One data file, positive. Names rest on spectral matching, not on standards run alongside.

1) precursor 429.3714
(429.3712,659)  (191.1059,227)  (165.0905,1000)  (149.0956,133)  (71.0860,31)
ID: Main product ions: 191.1059 C12H15O2+, 165.0905 C10H13O2+, 149.0956 C10H13O+. Composition C29H49O2+; not identified further. Eluted at 20.1 min.

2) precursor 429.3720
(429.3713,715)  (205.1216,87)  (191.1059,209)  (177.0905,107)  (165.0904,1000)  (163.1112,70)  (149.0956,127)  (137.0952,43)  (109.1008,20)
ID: Composition C29H49O2+; not identified further. Class: Prenol lipids. Eluted at 20.2 min.
Chance of each structure for C29H48O2 [M+H]+: 26% Cc1c(C)c2c(c(C)c1O)CCC(C)(C=CCC(C)CCCC(C)CCCC(C)C)O2; 74% not listed

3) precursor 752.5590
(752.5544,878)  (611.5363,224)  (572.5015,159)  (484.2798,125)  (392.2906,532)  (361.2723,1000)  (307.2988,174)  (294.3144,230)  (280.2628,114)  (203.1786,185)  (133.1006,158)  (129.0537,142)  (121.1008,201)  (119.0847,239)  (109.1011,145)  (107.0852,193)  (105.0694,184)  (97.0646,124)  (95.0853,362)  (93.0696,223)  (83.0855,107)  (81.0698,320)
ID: Peaks explained: 361.2723 C23H37O3+, 95.0853 C7H11+, 81.0698 C6H9+. Tentative: PE O-38:5 (C43H78NO7P, [M+H]+). Sum composition; the individual chains are not resolved. (ether phosphatidylethanolamine). Eluted at 20.3 min.

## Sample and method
Sample origin: Orbicella faveolata
Mass spectrometer: impact II
Preparation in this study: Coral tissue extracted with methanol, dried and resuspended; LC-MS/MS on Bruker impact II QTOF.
Time: Summer
Material: coral tissue extract
Study: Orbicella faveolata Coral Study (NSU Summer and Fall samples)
